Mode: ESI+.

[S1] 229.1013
70.065  60 C4H8N+ | 84.044  37 | 125.071  338 C6H9N2O+ | 153.102  63 C8H13N2O+ | 181.098  999 C9H13N2O2+ | 182.101  103 | 229.101  65 C10H17N2O2S+ precursor
Interpretation: The ion is C10H17N2O2S+. Estimated probability 1.00. Retention time: 179 s.

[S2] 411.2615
70.065  281 C4H8N+ | 83.061  38 | 98.097  115 C6H12N+ | 112.112  113 C7H14N+ | 113.071  47 C5H9N2O+ | 139.123  125 C8H15N2+ | 141.139  80 C8H17N2+ | 153.102  653 C8H13N2O+ | 154.105  45 | 167.119  41 C9H15N2O+ | 169.134  256 C9H17N2O+ | 181.097  97 C9H13N2O2+ | 195.113  133 C10H15N2O2+ | 197.128  257 C10H17N2O2+ | 213.124  32 | 215.139  999 C10H19N2O3+ | 216.143  100 | 294.180  56 | 298.175  310 | 299.179  41 | 365.255  60 C19H33N4O3+ | 411.260  544 C20H35N4O5+ precursor
Interpretation: Ion C20H35N4O5+, likely [M+H]+ of C20H34N4O5; structure open. Estimated probability 0.95. Retention time: 237 s.

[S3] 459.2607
70.065  974 C4H8N+ | 72.081  105 C4H10N+ | 86.096  48 C5H12N+ | 98.061  177 C5H8NO+ | 115.087  42 C5H11N2O+ | 116.072  43 C5H10NO2+ | 120.080  49 C8H10N+ | 126.055  159 C6H8NO2+ | 136.076  77 C8H10NO+ | 169.134  314 C9H17N2O+ | 197.129  971 C10H17N2O2+ | 198.132  119 | 215.139  69 C10H19N2O3+ | 217.118  591 C9H17N2O4+ | 261.123  437 C14H17N2O3+ | 262.127  123 | 263.139  999 C14H19N2O3+ | 264.143  144 | 316.035  81 | 360.192  616 C19H26N3O4+ | 361.196  97 | 459.260  895 C24H35N4O5+ precursor
Interpretation: Ion C24H35N4O5+, likely [M+H]+ of C24H34N4O5; structure open. Estimated probability 0.97. Retention time: 94 s.
Chance of each structure for C24H34N4O5 [M+H]+: CC(C)C(N)C(=O)N1CCCC1C(=O)N1CCCC1C(=O)NC(Cc1ccccc1)C(=O)O (in silico), p=0.22; something else, p=0.78

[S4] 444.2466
70.065  258 C4H8N+ | 86.097  81 C5H12N+ | 130.050  120 C5H8NO3+ | 147.077  263 C5H11N2O3+ | 173.128  139 C8H17N2O2+ | 227.103  43 C10H15N2O4+ | 244.129  999 C10H18N3O4+ | 245.132  110 | 444.243  61 C19H34N5O7+ precursor
Interpretation: Ion C19H34N5O7+, likely [M+H]+ of C19H33N5O7; structure open. Estimated probability 0.98. Retention time: 85 s.
Chance of each structure for C19H33N5O7 [M+H]+: CCC(C)C(NC(=O)C(N)CO)C(=O)N1CCCC1C(=O)NC(CCC(N)=O)C(=O)O (in silico), p=0.13; CC(C)CC(NC(=O)C(N)CO)C(=O)N1CCCC1C(=O)NC(CCC(N)=O)C(=O)O (in silico), p=0.06; something else, p=0.81

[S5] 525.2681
70.065  201 C4H8N+ | 86.097  85 C5H12N+ | 130.050  64 C5H8NO3+ | 147.077  252 C5H11N2O3+ | 213.124  34 | 227.103  59 C10H15N2O4+ | 244.130  999 C10H18N3O4+ | 245.133  108 | 525.266  157 C23H37N6O8+ precursor
Interpretation: The ion is C23H37N6O8+. Estimated probability 0.94. Retention time: 231 s.

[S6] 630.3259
70.065  96 C4H8N+ | 120.081  58 C8H10N+ | 129.103  142 C6H13N2O+ | 130.050  55 C5H8NO3+ | 147.077  332 C5H11N2O3+ | 217.134  31 | 222.124  59 C11H16N3O2+ | 227.103  98 C10H15N2O4+ | 240.135  139 C11H18N3O3+ | 241.136  30 | 244.130  986 C10H18N3O4+ | 245.132  141 | 304.166  33 | 309.193  31 | 337.187  37 | 359.208  35 | 369.193  99 | 387.203  69 | 391.198  35 | 630.325  999 C30H44N7O8+ precursor
Interpretation: Ion C30H44N7O8+, likely [M+H]+ of C30H43N7O8; structure open. Estimated probability 0.98. Retention time: 227 s.
Chance of each structure for C30H43N7O8 [M+H]+: NCCCCC(NC(=O)C1CCC(=O)N1)C(=O)NC(Cc1ccccc1)C(=O)N1CCCC1C(=O)NC(CCC(N)=O)C(=O)O (in silico), p=0.23; something else, p=0.77

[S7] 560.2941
70.065  187 C4H8N+ | 86.097  97 C5H12N+ | 140.071  33 | 185.093  35 | 203.103  364 C8H15N2O4+ | 217.119  999 C9H17N2O4+ | 218.122  95 | 231.098  208 C9H15N2O5+ | 330.202  55 C15H28N3O5+ | 344.182  66 C15H26N3O6+ | 560.292  132 C24H42N5O10+ precursor
Interpretation: Ion C24H42N5O10+, likely [M+H]+ of C24H41N5O10; structure open. Likely class: Polypeptides. Estimated probability 0.98. Retention time: 209 s.
Chance of each structure for C24H41N5O10 [M+H]+: CCC(C)C(NC(=O)C(CCC(=O)O)NC(=O)C(N)C(C)O)C(=O)N1CCCC1C(=O)NC(C(=O)O)C(C)O (in silico), p=0.12; CC(C)CC(NC(=O)C(CCC(=O)O)NC(=O)C(N)C(C)O)C(=O)N1CCCC1C(=O)NC(C(=O)O)C(C)O (in silico), p=0.07; something else, p=0.81

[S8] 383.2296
70.065  376 C4H8N+ | 86.097  136 C5H12N+ | 116.071  207 C5H10NO2+ | 127.087  999 C6H11N2O+ | 128.090  50 | 155.082  735 C7H11N2O2+ | 156.085  58 | 215.139  134 C10H19N2O3+ | 229.155  86 C11H21N2O3+ | 240.171  273 C12H22N3O2+ | 241.174  37 | 268.166  689 C13H22N3O3+ | 269.169  117 | 272.161  31 | 298.044  31 | 383.228  214 C18H31N4O5+ precursor
Interpretation: Ion C18H31N4O5+, likely [M+H]+ of C18H30N4O5; structure open. Estimated probability 0.99. Retention time: 217 s.
Chance of each structure for C18H30N4O5 [M+H]+: CCC(C)C(NC(=O)C1CCCN1C(=O)CN)C(=O)N1CCCC1C(=O)O, p=0.21; CC(C)CC(NC(=O)C1CCCN1C(=O)CN)C(=O)N1CCCC1C(=O)O (in silico), p=0.08; something else, p=0.71

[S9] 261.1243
70.065  278 C4H8N+ | 91.054  67 C7H7+ | 98.060  102 C5H8NO+ | 103.055  80 C8H7+ | 107.049  561 C7H7O+ | 108.053  44 | 113.071  86 C5H9N2O+ | 116.071  458 C5H10NO2+ | 119.049  66 C8H7O+ | 120.081  713 C8H10N+ | 121.084  34 | 136.076  448 C8H10NO+ | 137.079  44 | 147.044  33 C9H7O2+ | 153.066  23 | 154.074  167 C7H10N2O2+• | 155.081  125 C7H11N2O2+ | 233.129  43 C13H17N2O2+ | 261.123  999
Interpretation: The ion is C14H17N2O3+. Estimated probability 1.00. Retention time: 115 s.

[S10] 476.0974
70.066  81 C4H8N+ | 115.086  49 C5H11N2O+ | 137.068  54 C5H10N2NaO+ | 476.096  999 C17H25Cl2N3NaO7+ precursor
Interpretation: Ion C17H25Cl2N3NaO7+, likely [M+Na]+ of C17H25Cl2N3O7; structure open. Another ion of the same compound would help confirm this. Estimated probability 0.92. Retention time: 164 s.

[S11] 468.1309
104.026  46 C4H7ClN+ | 120.081  31 | 129.102  870 C6H13N2O+ | 130.107  48 | 157.097  838 C7H13N2O2+ | 158.099  52 | 222.075  31 | 258.054  30 | 276.017  49 | 294.030  257 C11H14Cl2NO4+ | 296.027  69 | 312.040  751 C11H16Cl2NO5+ | 313.043  98 | 314.038  219 | 322.023  42 | 379.081  35 | 397.092  583 | 398.097  86 | 399.092  166 | 450.120  103 | 452.115  45 | 468.130  999 C18H28Cl2N3O7+ precursor
Interpretation: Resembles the [M+H]+ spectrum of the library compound (CC(N)C(=O)CC(NC1C2C(C(=O)CC(O)C2O)C(=O)OC1(C)C(Cl)Cl)C(N)=O, m/z 454.1142); the precursor differs by +CH2. 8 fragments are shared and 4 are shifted. Ion C18H28Cl2N3O7+, neutral C18H27Cl2N3O7. The formula is firmer than the structure. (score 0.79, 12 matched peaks). Retention time: 203 s.

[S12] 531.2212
70.065  503 C4H8N+ | 110.072  137 C5H8N3+ | 116.071  135 C5H10NO2+ | 125.071  219 C6H9N2O+ | 130.065  140 C9H8N+ | 144.081  116 C10H10N+ | 159.092  464 C10H11N2+ | 195.077  199 C9H11N2O3+ | 207.123  90 C9H19O5+ | 212.104  91 C9H14N3O3+ | 213.124  536 C10H17N2O3+ | 235.118  95 C10H19O6+ | 256.145  111 C15H18N3O+ | 266.127  181 | 278.125  136 C12H16N5O3+ | 294.125  394 C17H16N3O2+ | 295.128  89 | 303.098  269 C15H15N2O5+ | 320.124  173 C15H18N3O5+ | 398.182  90 | 513.209  86 C24H29N6O7+ | 531.220  999 C24H31N6O8+ precursor
Interpretation: Ion C24H31N6O8+, likely [M+H]+ of C24H30N6O8; structure open. Estimated probability 1.00. Retention time: 218 s.
Chance of each structure for C24H30N6O8 [M+H]+: NC(=O)CC(N)C(=O)N1CCCC1C(=O)NC(Cc1c[nH]c2ccccc12)C(=O)NC(CC(=O)O)C(=O)O (in silico), p=0.22; something else, p=0.78

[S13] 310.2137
70.066  93 C4H8N+ | 84.081  42 C5H10N+ | 120.082  66 C8H10N+ | 137.071  86 C7H9N2O+ | 138.128  63 C9H16N+ | 139.123  135 C8H15N2+ | 151.122  55 C9H15N2+ | 165.139  249 C10H17N2+ | 167.117  103 | 167.155  183 C10H19N2+ | 180.125  41 | 184.133  54 C10H18NO2+ | 195.113  57 C10H15N2O2+ | 211.145  147 C11H19N2O2+ | 264.206  44 | 310.212  999 C16H28N3O3+ precursor
Interpretation: The ion is C16H28N3O3+. Estimated probability 0.94. Retention time: 202 s.

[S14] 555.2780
70.065  310 C4H8N+ | 86.097  60 C5H12N+ | 116.071  96 C5H10NO2+ | 125.071  38 | 167.082  162 C8H11N2O2+ | 171.077  35 | 184.108  184 C8H14N3O2+ | 195.077  68 C9H11N2O3+ | 196.061  111 C9H10NO4+ | 201.124  198 C9H17N2O3+ | 212.103  499 C9H14N3O3+ | 213.087  158 C9H13N2O4+ | 213.122  114 C8H15N5O2+• | 229.156  43 C11H21N2O3+ | 230.114  88 C9H16N3O4+ | 245.114  127 C10H17N2O5+ | 310.138  34 | 326.208  72 C16H28N3O4+ | 327.167  999 | 328.170  124 | 440.216  43 | 555.277  199 C24H39N6O9+ precursor
Interpretation: Ion C24H39N6O9+, likely [M+H]+ of C24H38N6O9; structure open. Estimated probability 0.96. Retention time: 210 s.
Chance of each structure for C24H38N6O9 [M+H]+: CCC(C)C(NC(=O)C(N)CC(=O)O)C(=O)N1CCCC1C(=O)NC(CC(N)=O)C(=O)N1CCCC1C(=O)O (in silico), p=0.07; CC(C)CC(NC(=O)C(N)CC(=O)O)C(=O)N1CCCC1C(=O)NC(CC(N)=O)C(=O)N1CCCC1C(=O)O (in silico), p=0.03; something else, p=0.90

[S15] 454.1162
104.026  107 C4H7ClN+ | 115.087  638 C5H11N2O+ | 143.082  483 C6H11N2O2+ | 154.050  250 C7H8NO3+ | 221.092  93 C11H13N2O3+ | 276.019  113 C11H12Cl2NO3+ | 293.046  218 C11H15Cl2N2O3+ | 294.029  260 C11H14Cl2NO4+ | 295.041  148 C14H13Cl2N2O+ | 296.026  92 | 311.056  738 C11H17Cl2N2O4+ | 312.041  999 C11H16Cl2NO5+ | 313.053  558 | 314.038  307 | 322.025  83 C12H14Cl2NO5+ | 383.077  504 C14H21Cl2N2O6+ | 384.082  87 | 385.075  138 | 435.119  185 | 436.106  164 C17H24Cl2N3O6+ | 437.116  149 | 454.113  818 C17H26Cl2N3O7+ precursor
Interpretation: Ion C17H26Cl2N3O7+, likely [M+H]+ of C17H25Cl2N3O7; structure open. Estimated probability 0.98. Retention time: 127 s.
Chance of each structure for C17H25Cl2N3O7 [M+H]+: CC(N)C(=O)CC(NC1C2C(C(=O)CC(O)C2O)C(=O)OC1(C)C(Cl)Cl)C(N)=O, p=0.11; CC(N)C(=O)NC(C)C(=O)NC1C2C(=C(O)OC1(C)C(Cl)Cl)C(=O)CC(O)C2O (in silico), p=0.10; something else, p=0.79

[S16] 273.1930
70.066  154 C4H8N+ | 72.081  50 C4H10N+ | 99.081  41 C6H11O+ | 112.088  75 C5H10N3+ | 115.088  42 C5H11N2O+ | 116.071  118 C5H10NO2+ | 130.097  40 C5H12N3O+ | 158.093  141 C6H12N3O2+ | 175.119  82 C6H15N4O2+ | 233.128  68 | 256.166  113 C12H22N3O3+ | 273.192  999 C12H25N4O3+ precursor
Interpretation: Ion C12H25N4O3+, likely [M+H]+ of C12H24N4O3; structure open. Likely class: Carboxylic acids and derivatives. Estimated probability 0.98. Retention time: 142 s.

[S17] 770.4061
70.065  62 C4H8N+ | 86.097  140 C5H12N+ | 129.102  43 C6H13N2O+ | 147.114  65 C6H15N2O2+ | 167.082  49 C8H11N2O2+ | 184.108  112 C8H14N3O2+ | 203.066  55 | 212.103  411 C9H14N3O3+ | 213.108  38 | 226.155  111 C11H20N3O2+ | 244.166  792 C11H22N3O3+ | 245.169  117 | 313.186  33 C13H29O8+ | 316.152  70 | 341.184  75 C16H21N8O+ | 358.210  91 | 369.179  96 | 438.234  50 C19H36NO10+ | 455.262  210 | 456.265  58 | 568.346  29 | 770.403  999 C33H56N9O12+ precursor
Interpretation: Ion C33H56N9O12+, likely [M+H]+ of C33H55N9O12; structure open. Likely class: Peptidomimetics. Estimated probability 0.95. Retention time: 99 s.
Chance of each structure for C33H55N9O12 [M+H]+: CCC(C)C(NC(=O)C(CC(=O)O)NC(=O)C(N)CO)C(=O)N1CCCC1C(=O)NC(CC(N)=O)C(=O)N1CCCC1C(=O)NC(CCCCN)C(=O)O (in silico), p=0.06; CC(C)CC(NC(=O)C(CC(=O)O)NC(=O)C(N)CO)C(=O)N1CCCC1C(=O)NC(CC(N)=O)C(=O)N1CCCC1C(=O)NC(CCCCN)C(=O)O (in silico), p=0.04; something else, p=0.90

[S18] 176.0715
103.055  220 C8H7+ | 118.064  46 C8H8N+ | 120.045  71 C7H6NO+ | 130.030  54 | 130.065  508 C9H8N+ | 140.049  62 C10H6N+ | 158.060  164 C10H8NO+ | 176.071  999 C10H10NO2+ precursor
Interpretation: Ion C10H10NO2+, likely [M+H]+ of C10H9NO2; structure open. Estimated probability 0.98. Retention time: 242 s.
Chance of each structure for C10H9NO2 [M+H]+: 4-hydroxy-3-methyl-1H-quinolin-2-one, Cc1c(O)c2ccccc2[nH]c1=O, p=0.35; 7-hydroxy-8-methyl-1H-quinolin-2-one, Cc1c(O)ccc2ccc(=O)[nH]c12, p=0.03; something else, p=0.62

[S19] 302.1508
70.066  84 | 114.055  122 | 116.071  144 | 125.071  40 | 130.065  135 | 132.081  366 C9H10N+ | 133.085  31 | 142.066  81 | 144.081  90 C10H10N+ | 159.092  999 C10H11N2+ | 160.095  101 | 170.061  141 C11H8NO+ | 171.076  52 | 283.108  57 | 285.123  677 C16H17N2O3+ | 286.127  112 | 302.150  213 C16H20N3O3+ precursor
Interpretation: Level 3: C16H19N3O3 | [M+H]+ | trp-pro or isomer | NC(Cc1c[nH]c2ccccc12)C(=O)N1CCCC1C(=O)O. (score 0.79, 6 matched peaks). Retention time: 235 s.

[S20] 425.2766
70.065  724 C4H8N+ | 86.097  232 C5H12N+ | 98.061  134 C5H8NO+ | 114.055  58 C5H8NO2+ | 126.055  134 C6H8NO2+ | 169.132  69 | 183.151  204 | 195.113  95 C10H15N2O2+ | 197.128  87 C10H17N2O2+ | 211.144  600 C11H19N2O2+ | 212.150  101 | 213.124  121 C10H17N2O3+ | 215.140  999 C10H19N2O3+ | 216.142  116 | 229.155  83 C11H21N2O3+ | 311.057  128 | 312.041  102 | 312.192  667 C15H26N3O4+ | 313.052  101 | 313.195  70 | 326.205  62 | 425.275  768 C21H37N4O5+ precursor
Interpretation: Ion C21H37N4O5+, likely [M+H]+ of C21H36N4O5; structure open. Estimated probability 1.00. Retention time: 229 s.
Chance of each structure for C21H36N4O5 [M+H]+: CCC(C)C(N)C(=O)N1CCCC1C(=O)N1CCCC1C(=O)NC(C(=O)O)C(C)C (in silico), p=0.07; CC(C)CC(N)C(=O)N1CCCC1C(=O)N1CCCC1C(=O)NC(C(=O)O)C(C)C (in silico), p=0.06; something else, p=0.87

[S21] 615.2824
70.065  263 C4H8N+ | 84.081  82 C5H10N+ | 102.055  25 | 129.103  272 C6H13N2O+ | 130.105  36 | 139.088  27 | 150.058  119 C5H12NO2S+ | 181.098  102 C9H13N2O2+ | 195.113  83 C10H15N2O2+ | 199.106  29 | 205.096  25 | 209.093  111 C10H13N2O3+ | 222.124  126 C11H16N3O2+ | 223.108  29 | 240.134  182 C11H18N3O3+ | 247.112  764 | 248.113  92 | 286.141  61 C12H20N3O5+ | 351.165  77 C15H27O9+ | 369.179  98 | 385.074  33 C12H13N6O9+ | 615.279  999 C26H43N6O9S+ precursor
Interpretation: Ion C26H43N6O9S+, likely [M+H]+ of C26H42N6O9S; structure open. Estimated probability 0.96. Retention time: 99 s.
Chance of each structure for C26H42N6O9S [M+H]+: CSCCC(NC(=O)C1CCCN1C(=O)C(CCC(=O)O)NC(=O)C(CCCCN)NC(=O)C1CCC(=O)N1)C(=O)O (in silico), p=0.21; something else, p=0.79

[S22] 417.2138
70.065  869 C4H8N+ | 86.097  93 C5H12N+ | 116.071  229 C5H10NO2+ | 120.082  354 C8H10N+ | 125.071  93 C6H9N2O+ | 127.087  999 C6H11N2O+ | 155.082  774 C7H11N2O2+ | 169.076  86 C11H9N2+ | 188.071  235 C11H10NO2+ | 205.098  88 C11H13N2O2+ | 211.145  369 C11H19N2O2+ | 212.104  137 C9H14N3O3+ | 263.139  194 C14H19N2O3+ | 274.157  107 C17H22O3+• | 294.124  169 | 302.151  962 C16H20N3O3+ | 303.155  190 | 340.131  93 | 382.140  127 | 398.183  100 | 399.166  157 | 417.212  498 C21H29N4O5+ precursor
Interpretation: Ion C21H29N4O5+, likely [M+H]+ of C21H28N4O5; structure open. Estimated probability 0.94. Retention time: 223 s.
Chance of each structure for C21H28N4O5 [M+H]+: NCC(=O)N1CCCC1C(=O)NC(Cc1ccccc1)C(=O)N1CCCC1C(=O)O (in silico), p=0.21; something else, p=0.79

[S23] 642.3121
70.065  260 C4H8N+ | 86.097  350 C5H12N+ | 116.071  94 C5H10NO2+ | 125.071  44 C6H9N2O+ | 167.082  150 C8H11N2O2+ | 171.076  38 | 175.072  38 | 184.109  274 C8H14N3O2+ | 195.078  67 | 196.062  81 C10H6N5+ | 203.066  97 C7H11N2O5+ | 212.104  891 C9H14N3O3+ | 213.088  207 C9H13N2O4+ | 230.114  155 C9H16N3O4+ | 244.131  57 C11H14N7+ | 245.130  38 | 310.139  74 | 316.150  42 | 327.167  999 C14H23N4O5+ | 328.170  177 | 527.247  82 C22H35N6O9+ | 642.309  638 C27H44N7O11+ precursor
Interpretation: Ion C27H44N7O11+, likely [M+H]+ of C27H43N7O11; structure open. Estimated probability 0.98. Retention time: 228 s.

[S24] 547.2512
70.065  147 C4H8N+ | 84.045  76 C4H6NO+ | 101.072  88 C4H9N2O+ | 116.071  73 C5H10NO2+ | 130.065  135 C9H8N+ | 132.080  67 C9H10N+ | 133.061  86 C4H9N2O3+ | 159.092  372 C10H11N2+ | 170.060  181 C11H8NO+ | 183.114  83 C9H15N2O2+ | 213.123  92 C10H17N2O3+ | 228.136  96 | 229.118  69 C10H17N2O4+ | 246.145  147 C10H20N3O4+ | 285.125  140 C16H17N2O3+ | 302.150  240 C16H20N3O3+ | 322.137  167 C10H20N5O7+ | 419.191  347 | 420.192  74 | 502.229  179 | 530.225  71 C25H32N5O8+ | 547.250  999 C25H35N6O8+ precursor
Interpretation: Ion C25H35N6O8+, likely [M+H]+ of C25H34N6O8; structure open. Estimated probability 0.94. Retention time: 232 s.
Chance of each structure for C25H34N6O8 [M+H]+: CC(C)C(NC(=O)C(CCC(N)=O)NC(=O)C(CC(=O)O)NC(=O)C(N)Cc1c[nH]c2ccccc12)C(=O)O (in silico), p=0.22; something else, p=0.78

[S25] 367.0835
104.026  82 C4H7ClN+ | 110.024  144 C5H4NO2+ | 127.086  54 C6H11N2O+ | 139.039  123 C7H7O3+ | 151.087  78 C8H11N2O+ | 152.071  292 C8H10NO2+ | 155.082  57 C7H11N2O2+ | 206.081  55 C11H12NO3+ | 295.062  88 C11H17Cl2N2O3+ | 296.046  999 C11H16Cl2NO4+ | 297.055  136 | 298.042  374 | 306.028  120 | 349.071  140 C14H19Cl2N2O4+ | 350.057  102 C14H18Cl2NO5+ | 351.069  92 | 367.082  520 C14H21Cl2N2O5+ precursor
Interpretation: Ion C14H21Cl2N2O5+, likely [M+H]+ of C14H20Cl2N2O5; structure open. Estimated probability 0.96. Retention time: 102 s.
Chance of each structure for C14H20Cl2N2O5 [M+H]+: CC(N)C(=O)NC1C2CC(O)CC(O)=C2C(=O)OC1(C)C(Cl)Cl, p=0.47; CC(N)C(=O)NC1C2C(=C(O)CCC2O)C(=O)OC1(C)C(Cl)Cl, p=0.18; something else, p=0.35

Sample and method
Sample origin: Burkholderia
Mass spectrometer: impact
Medium: LB
Strain: Burkholderia multivorans CF-1
Extract: solid-phase extraction
Time: 24 h
Data set: Burkholderia trimethoprim LB
Keywords: Burkholderia, Trimethoprim
